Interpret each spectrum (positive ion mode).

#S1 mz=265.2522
1. 265.2512	100% (C18H33O+ precursor)
2. 247.2407	18% (C18H31+ (loss of H2O))
3. 97.1005	10% (C7H13+ (loss of C11H20O))
4. 95.0848	8% (C7H11+ (loss of C11H22O))
5. 83.0849	7% (C6H11+ (loss of C12H22O))
6. 135.1161	6% (C10H15+ (loss of C8H18O))
7. 111.1161	6% (C8H15+ (loss of C10H18O))
8. 109.1005	6% (C8H13+ (loss of C10H20O))
9. 149.1318	6% (C11H17+ (loss of C7H16O))
10. 121.1005	5% (C9H13+ (loss of C9H20O))
11. 69.0693	4% (C5H9+ (loss of C13H24O))
12. 81.0693	4% (C6H9+ (loss of C12H24O))
13. 123.1162	4% (C9H15+ (loss of C9H18O))
14. 163.1474	4% (C12H19+ (loss of C6H14O))
15. 111.0797	3% (C7H11O+ (loss of C11H22))
16. 177.1630	3% (C13H21+ (loss of C5H12O))
17. 137.1318	3% (C10H17+ (loss of C8H16O))
18. 139.1110	2% (C9H15O+ (loss of C9H18))
19. 151.1473	2% (C11H19+ (loss of C7H14O))
20. 165.1629	2% (C12H21+ (loss of C6H12O))
21. 97.0641	2% (C6H9O+ (loss of C12H24))
22. 125.0953	2% (C8H13O+ (loss of C10H20))
23. 191.1784	2% (C14H23+ (loss of C4H10O))
24. 153.1267	2% (C10H17O+ (loss of C8H16))
25. 125.1317	2% (C9H17+ (loss of C9H16O))
26. 107.0849	2% (C8H11+ (loss of C10H22O))
27. 57.0694	2% (C4H9+)
28. 71.0850	1% (C5H11+ (loss of C13H22O))
Ion formula C18H33O+; adduct and structure open. Likely class: Fatty Acyls. (p = 1.00). Retention 10.6 min.

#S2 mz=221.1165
1. 221.1155	100% (C13H17O3+ precursor)
2. 165.0537	41% (C9H9O3+ (loss of C4H8))
3. 179.1056	29% (C11H15O2+ (loss of C2H2O))
4. 203.1051	9% (C13H15O2+ (loss of H2O))
5. 175.1105	5% (C12H15O+ (loss of CH2O2))
6. 193.1209	4% (C12H17O2+ (loss of CO))
7. 161.0946	2% (C11H13O+ (loss of C2H4O2))
8. 137.0585	2% (C8H9O2+ (loss of C5H8O))
9. 147.1153	2%
10. 203.0688	2%
11. 161.0587	1%
12. 102.9693	1%
13. 84.9585	1%
Ion formula C13H17O3+; adduct and structure open. (p = 1.00). Retention 14.2 min.

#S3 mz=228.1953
1. 175.1471	100% (C13H19+ (loss of 2 H2O + NH3))
2. 210.1838	64% (C13H24NO+ (loss of H2O))
3. 95.0847	63% (C7H11+ (loss of C6H15NO2))
4. 109.1003	52% (C8H13+ (loss of C5H13NO2))
5. 193.1575	50% (C13H21O+ (loss of H2O + NH3))
6. 228.1953	41% (C13H26NO2+ precursor)
7. 83.0848	24% (C6H11+ (loss of C7H15NO2))
8. 97.1004	24% (C7H13+ (loss of C6H13NO2))
9. 133.1002	20% (C10H13+ (loss of C3H13NO2))
10. 211.1680	18% (C13H23O2+ (loss of NH3))
11. 81.0692	17% (C6H9+ (loss of C7H17NO2))
12. 151.1473	16% (C11H19+ (loss of C2H7NO2))
13. 119.0847	12% (C9H11+ (loss of C4H15NO2))
14. 111.0796	12% (C7H11O+ (loss of C6H15NO))
15. 147.1158	11% (C11H15+ (loss of C2H11NO2))
16. 137.0952	11%
17. 149.1314	9% (C11H17+ (loss of C2H9NO2))
18. 69.0693	8% (C5H9+ (loss of C8H17NO2))
19. 135.1159	8% (C10H15+ (loss of C3H11NO2))
20. 123.1159	8% (C9H15+ (loss of C4H11NO2))
21. 129.0901	7% (C7H13O2+ (loss of C6H13N))
22. 93.0691	7% (C7H9+ (loss of C6H17NO2))
23. 111.1159	6% (C8H15+ (loss of C5H11NO2))
24. 97.0640	6% (C6H9O+ (loss of C7H17NO))
25. 151.1109	6% (C10H15O+ (loss of C3H11NO))
26. 67.0537	6% (C5H7+ (loss of C8H19NO2))
27. 165.1626	5% (C12H21+ (loss of CH5NO2))
28. 123.0794	5% (C8H11O+ (loss of C5H15NO))
Ion formula C13H26NO2+; adduct and structure open. Likely class: Fatty Acyls. (p = 1.00). Retention 10.8 min.

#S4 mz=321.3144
1. 321.3136	100% (C22H41O+ precursor)
2. 303.3034	19% (C22H39+ (loss of H2O))
3. 97.1005	19% (C7H13+)
4. 83.0849	15% (C6H11+)
5. 95.0849	13% (C7H11+)
6. 109.1005	12% (C8H13+)
7. 111.1161	12% (C8H15+)
8. 81.0693	10% (C6H9+)
9. 69.0694	9% (C5H9+)
10. 123.1162	8% (C9H15+ (loss of C13H26O))
11. 135.1161	7% (C10H15+ (loss of C12H26O))
12. 149.1318	6% (C11H17+ (loss of C11H24O))
13. 121.1005	5% (C9H13+)
14. 304.3070	5%
15. 137.1318	4% (C10H17+ (loss of C12H24O))
16. 125.1318	4% (C9H17+ (loss of C13H24O))
17. 163.1474	4% (C12H19+ (loss of C10H22O))
18. 111.0798	4% (C7H11O+)
19. 71.0850	3% (C5H11+)
20. 85.1006	3% (C6H13+)
21. 97.0641	3% (C6H9O+)
22. 151.1474	3% (C11H19+ (loss of C11H22O))
23. 57.0695	2% (C4H9+)
24. 125.0954	2% (C8H13O+ (loss of C14H28))
25. 67.0537	2% (C5H7+)
26. 177.1631	2% (C13H21+ (loss of C9H20O))
27. 107.0850	2% (C8H11+)
28. 139.1110	2% (C9H15O+ (loss of C13H26))
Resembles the [M+H-H2O]+ spectrum of FA 18:1 (m/z 265.2526); the precursor differs by +C4H8. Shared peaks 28, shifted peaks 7. Ion formula C22H41O+. Probably C4H8 more (longer chain); the site is not known. Retention 11.5 min.

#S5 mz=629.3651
1. 629.3633	100% (C34H54NaO9+ precursor)
2. 335.1812	20% (C17H28NaO5+)
3. 317.1704	6% (C17H26NaO4+)
4. 585.3732	3% (C33H54NaO7+ (loss of CO2))
5. 336.1844	3%
6. 277.1023	2% (C13H18NaO5+)
7. 611.3569	2%
8. 295.1140	1% (C13H20NaO6+)
9. 586.3670	1%
10. 573.2950	1%
11. 514.2867	1%
12. 225.1274	1%
13. 572.2859	1%
14. 326.3582	1%
15. 149.0953	1%
16. 387.2468	1%
C34H54NaO9+; most likely C34H54O9 as [M+Na]+. No structure assigned. (p = 0.91). Retention 9.5 min.

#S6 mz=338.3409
1. 338.3401	100% (C22H44NO+ precursor)
2. 303.3032	31% (C22H39+ (loss of H2O + NH3))
3. 321.3135	27% (C22H41O+ (loss of NH3))
4. 97.1005	25% (C7H13+)
5. 83.0849	19% (C6H11+)
6. 114.0906	16% (C6H12NO+)
7. 111.1161	16% (C8H15+)
8. 135.1161	14% (C10H15+)
9. 149.1317	14% (C11H17+ (loss of C11H27NO))
10. 95.0849	14% (C7H11+)
11. 128.1063	13% (C7H14NO+)
12. 109.1005	12% (C8H13+)
13. 163.1473	10% (C12H19+ (loss of C10H25NO))
14. 81.0693	10% (C6H9+)
15. 121.1005	10% (C9H13+)
16. 142.1219	10% (C8H16NO+ (loss of C14H28))
17. 69.0693	10% (C5H9+)
18. 100.0750	9% (C5H10NO+)
19. 304.3069	9%
20. 322.3172	8%
21. 123.1161	8% (C9H15+)
22. 111.0797	8% (C7H11O+)
23. 71.0850	8% (C5H11+)
24. 156.1375	8% (C9H18NO+ (loss of C13H26))
25. 139.1110	7% (C9H15O+ (loss of C13H29N))
26. 125.0954	7% (C8H13O+)
27. 177.1629	7% (C13H21+ (loss of C9H23NO))
28. 85.1006	7% (C6H13+)
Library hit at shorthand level: FA 22:1 amide | C22H43NO | [M+H]+. Belongs to fatty acid amide. Retention 11.5 min.

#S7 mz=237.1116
1. 237.1107	100% (C13H17O4+ precursor)
2. 181.0487	61% (C9H9O4+ (loss of C4H8))
3. 209.1163	51% (C12H17O3+ (loss of CO))
4. 191.1058	29% (C12H15O2+ (loss of CH2O2))
5. 153.0539	19% (C8H9O3+ (loss of C5H8O))
6. 219.1006	18% (C13H15O3+ (loss of H2O))
7. 111.0434	7% (C6H7O2+ (loss of C7H10O2))
8. 111.0798	6% (C7H11O+ (loss of C6H6O3))
9. 195.1007	6% (C11H15O3+ (loss of C2H2O))
10. 163.0382	5% (C9H7O3+ (loss of C4H10O))
11. 139.0383	4% (C7H7O3+ (loss of C6H10O))
12. 125.0226	3% (C6H5O3+ (loss of C7H12O))
13. 163.1110	3% (C11H15O+ (loss of C2H2O3))
14. 129.0538	3% (C6H9O3+ (loss of C7H8O))
15. 177.0901	3% (C11H13O2+ (loss of C2H4O2))
16. 57.0700	2%
17. 135.0434	2%
18. 125.0590	2%
Ion formula C13H17O4+; adduct and structure open. (p = 1.00). Retention 9.8 min.

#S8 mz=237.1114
1. 237.1110	100% (C13H17O4+ precursor)
2. 181.0487	64% (C9H9O4+ (loss of C4H8))
3. 209.1163	26% (C12H17O3+ (loss of CO))
4. 153.0539	17% (C8H9O3+ (loss of C5H8O))
5. 219.1007	11% (C13H15O3+ (loss of H2O))
6. 191.1059	11% (C12H15O2+ (loss of CH2O2))
7. 111.0798	7% (C7H11O+ (loss of C6H6O3))
8. 111.0434	5% (C6H7O2+ (loss of C7H10O2))
9. 125.0227	4% (C6H5O3+ (loss of C7H12O))
10. 163.0383	4% (C9H7O3+ (loss of C4H10O))
11. 139.0383	4% (C7H7O3+ (loss of C6H10O))
12. 195.1008	3% (C11H15O3+ (loss of C2H2O))
13. 129.0539	3% (C6H9O3+ (loss of C7H8O))
14. 57.0694	2%
Ion formula C13H17O4+; adduct and structure open. (p = 1.00). Retention 9.5 min.

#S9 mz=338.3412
1. 338.3398	100% (C22H44NO+ precursor)
2. 303.3030	49% (C22H39+ (loss of H2O + NH3))
3. 321.3133	42% (C22H41O+ (loss of NH3))
4. 97.1004	40% (C7H13+)
5. 83.0849	28% (C6H11+)
6. 111.1160	27% (C8H15+)
7. 135.1160	25% (C10H15+)
8. 114.0905	23% (C6H12NO+)
9. 149.1317	22% (C11H17+ (loss of C11H27NO))
10. 95.0848	22% (C7H11+)
11. 109.1004	20% (C8H13+)
12. 128.1062	19% (C7H14NO+)
13. 81.0692	15% (C6H9+)
14. 163.1472	15% (C12H19+ (loss of C10H25NO))
15. 121.1004	15% (C9H13+)
16. 142.1218	14% (C8H16NO+ (loss of C14H28))
17. 100.0749	14% (C5H10NO+)
18. 69.0693	14%
19. 123.1161	13% (C9H15+)
20. 111.0796	12% (C7H11O+)
21. 139.1109	12% (C9H15O+ (loss of C13H29N))
22. 125.0953	11% (C8H13O+)
23. 304.3064	11%
24. 156.1374	11% (C9H18NO+ (loss of C13H26))
25. 71.0849	11%
26. 322.3169	10%
27. 85.1005	10% (C6H13+)
28. 177.1627	10% (C13H21+ (loss of C9H23NO))
C22H43NO, seen as [M+H]+: FA 22:1 amide. Belongs to fatty acid amide. Retention 11.5 min.

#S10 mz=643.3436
1. 447.1964	100% (C22H32NaO8+ (loss of C12H20O2))
2. 643.3384	13% (C34H52NaO10+ precursor)
3. 333.1656	12% (C17H26NaO5+)
4. 435.1967	4%
C34H52NaO10+; most likely C34H52O10 as [M+Na]+. No structure assigned. (p = 0.90). Retention 9.7 min.

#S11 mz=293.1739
1. 237.1111	100% (C13H17O4+ (loss of C4H8))
2. 293.1733	73% (C17H25O4+ precursor)
3. 209.1163	38% (C12H17O3+ (loss of C5H8O))
4. 181.0487	23% (C9H9O4+ (loss of C8H16))
5. 265.1786	21% (C16H25O3+ (loss of CO))
6. 219.1005	6% (C13H15O3+ (loss of C4H10O))
7. 238.1143	5%
8. 167.1059	5% (C10H15O2+ (loss of C7H10O2))
9. 191.1057	4%
10. 153.0540	3%
C17H25O4+; most likely C17H24O4 as [M+H]+. No structure assigned. (p = 0.81). Retention 9.5 min.

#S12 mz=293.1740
1. 237.1111	100% (C13H17O4+ (loss of C4H8))
2. 209.1163	39% (C12H17O3+ (loss of C5H8O))
3. 181.0488	21% (C9H9O4+ (loss of C8H16))
4. 265.1787	9% (C16H25O3+ (loss of CO))
5. 219.1007	6% (C13H15O3+ (loss of C4H10O))
6. 293.1726	5% (C17H25O4+ precursor)
7. 261.1475	5% (C16H21O3+ (loss of CH4O))
8. 191.1059	4%
9. 153.0540	3%
Ion formula C17H25O4+; adduct and structure open. (p = 0.99). Retention 9.8 min.

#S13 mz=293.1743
1. 237.1109	100% (C13H17O4+ (loss of C4H8))
2. 209.1162	38% (C12H17O3+ (loss of C5H8O))
3. 181.0485	19% (C9H9O4+ (loss of C8H16))
4. 265.1781	12% (C16H25O3+ (loss of CO))
5. 275.1601	6%
6. 219.1005	6% (C13H15O3+ (loss of C4H10O))
7. 191.1057	6% (C12H15O2+ (loss of C5H10O2))
8. 275.2008	5%
9. 153.0532	4% (C8H9O3+ (loss of C9H16O))
10. 247.1682	4%
11. 261.1469	3%
12. 109.0997	3%
13. 233.1521	3%
14. 95.0841	3%
15. 275.2351	3%
16. 133.0997	3%
Ion formula C17H25O4+; adduct and structure open. (p = 0.99). Retention 9.8 min.

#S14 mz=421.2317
1. 421.2303	100% (C18H39NaO7P+ precursor)
2. 321.1420	76% (C12H27NaO6P+ (loss of C6H12O))
3. 146.9809	44% (C2H5NaO4P+)
4. 221.0538	19% (C6H15NaO5P+)
5. 203.0433	12% (C6H13NaO4P+)
6. 322.1453	10%
C18H39NaO7P+; most likely C18H39O7P as [M+Na]+. No structure assigned. Likely class: Organic phosphoric acids and derivatives. (p = 1.00). Retention 9.6 min.
Chance of each structure for C18H39O7P [M+Na]+: 17% Tri(butoxyethyl)phosphate, CCCCOCCOP(=O)(OCCOCCCC)OCCOCCCC; 83% something else

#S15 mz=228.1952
1. 175.1469	100% (C13H19+ (loss of 2 H2O + NH3))
2. 210.1838	81% (C13H24NO+ (loss of H2O))
3. 193.1573	58% (C13H21O+ (loss of H2O + NH3))
4. 109.0987	50%
5. 95.0830	49%
6. 228.1944	46% (C13H26NO2+ precursor)
7. 97.0986	23%
8. 83.0831	20%
9. 133.1002	19% (C10H13+ (loss of C3H13NO2))
10. 211.1682	18% (C13H23O2+ (loss of NH3))
11. 151.1470	17% (C11H19+ (loss of C2H7NO2))
12. 81.0674	14%
13. 119.0847	14% (C9H11+ (loss of C4H15NO2))
14. 147.1155	12% (C11H15+ (loss of C2H11NO2))
15. 137.0950	11%
16. 111.0795	10% (C7H11O+ (loss of C6H15NO))
17. 123.1158	10% (C9H15+ (loss of C4H11NO2))
18. 95.0891	8%
19. 149.1319	8% (C11H17+ (loss of C2H9NO2))
20. 121.0998	7% (C9H13+ (loss of C4H13NO2))
21. 93.0675	6%
22. 129.0892	6%
23. 151.1105	6% (C10H15O+ (loss of C3H11NO))
24. 83.0882	6%
25. 97.0622	6%
26. 135.1157	6% (C10H15+ (loss of C3H11NO2))
27. 111.1145	5%
28. 69.0677	5%
Ion formula C13H26NO2+; adduct and structure open. Likely class: Fatty Acyls. (p = 1.00). Retention 10.7 min.

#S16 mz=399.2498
1. 199.0720	100% (C6H16O5P+)
2. 101.0954	29% (C6H13O+)
3. 143.0096	23% (C2H8O5P+)
4. 83.0849	17% (C6H11+)
5. 57.0694	14% (C4H9+)
6. 299.1603	13% (C12H28O6P+ (loss of C6H12O))
7. 98.9835	10% (H4O4P+)
8. 200.0754	8%
9. 124.9991	6% (C2H6O4P+)
10. 55.0538	5%
11. 243.0982	4% (C8H20O6P+ (loss of C10H20O))
[M+H]+ of Tri(butoxyethyl)phosphate (C18H39O7P); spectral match. CCCCOCCOP(=O)(OCCOCCCC)OCCOCCCC. Class: Organic phosphoric acids and derivatives. Retention 9.6 min.

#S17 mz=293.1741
1. 237.1109	100% (C13H17O4+ (loss of C4H8))
2. 209.1162	38% (C12H17O3+ (loss of C5H8O))
3. 293.1725	29% (C17H25O4+ precursor)
4. 181.0486	22% (C9H9O4+ (loss of C8H16))
5. 233.1525	13% (C15H21O2+ (loss of C2H4O2))
6. 265.1783	12% (C16H25O3+ (loss of CO))
7. 219.1003	6% (C13H15O3+ (loss of C4H10O))
8. 191.1057	4% (C12H15O2+ (loss of C5H10O2))
9. 153.0537	4%
10. 167.1058	3%
C17H25O4+; most likely C17H24O4 as [M+H]+. No structure assigned. (p = 0.82). Retention 9.5 min.

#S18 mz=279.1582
1. 149.0226	100% (C8H5O3+ (loss of C8H18O))
2. 223.1317	20% (C13H19O3+ (loss of C3H4O))
3. 149.0953	7% (C10H13O+ (loss of C6H10O3))
4. 57.0694	4% (C4H9+)
5. 191.1058	4%
C16H23O4+; most likely C16H22O4 as [M+H]+. No structure assigned. Likely class: Benzene and substituted derivatives. (p = 0.96). Retention 9.7 min.
Chance of each structure for C16H22O4 [M+H]+: 30% Dibutyl phthalate, CCCCOC(=O)c1ccccc1C(=O)OCCCC; 7% Diisobutyl phthalate, CC(C)COC(=O)c1ccccc1C(=O)OCC(C)C; 3% Octyl hydrogen phthalate, CCCCCCCCOC(=O)c1ccccc1C(=O)O; 60% something else

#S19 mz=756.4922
1. 285.2408	100% (C17H33O3+)
2. 495.4376	25% (C31H59O4+)
3. 211.2045	15% (C14H27O+)
4. 229.2142	4% (C14H29O2+)
5. 95.0850	4% (C7H11+)
6. 191.0000	4% (C6H7O5S+)
sulfoquinovosyldiacylglycerol; SQDG 14:0_14:0; C37H70O12S; [M+NH4]+. Retention 12.5 min.

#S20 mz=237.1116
1. 237.1092	100% (C13H17O4+ precursor)
2. 181.0488	56% (C9H9O4+ (loss of C4H8))
3. 209.1163	28% (C12H17O3+ (loss of CO))
4. 153.0538	15% (C8H9O3+ (loss of C5H8O))
5. 219.1005	14% (C13H15O3+ (loss of H2O))
6. 191.1058	12% (C12H15O2+ (loss of CH2O2))
7. 111.0799	6% (C7H11O+ (loss of C6H6O3))
8. 125.0226	5% (C6H5O3+ (loss of C7H12O))
9. 111.0435	4% (C6H7O2+ (loss of C7H10O2))
10. 139.0385	4% (C7H7O3+ (loss of C6H10O))
11. 163.0386	4% (C9H7O3+ (loss of C4H10O))
12. 177.0896	3% (C11H13O2+ (loss of C2H4O2))
13. 129.0539	3% (C6H9O3+ (loss of C7H8O))
14. 195.1006	3% (C11H15O3+ (loss of C2H2O))
15. 195.1163	3%
16. 57.0695	2%
17. 163.1097	2%
18. 135.0431	2%
19. 219.1364	2%
Ion formula C13H17O4+; adduct and structure open. (p = 1.00). Retention 9.6 min.

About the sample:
Source given for the study: environmental samples
Instrument: LTQ Orbitrap Elite
Study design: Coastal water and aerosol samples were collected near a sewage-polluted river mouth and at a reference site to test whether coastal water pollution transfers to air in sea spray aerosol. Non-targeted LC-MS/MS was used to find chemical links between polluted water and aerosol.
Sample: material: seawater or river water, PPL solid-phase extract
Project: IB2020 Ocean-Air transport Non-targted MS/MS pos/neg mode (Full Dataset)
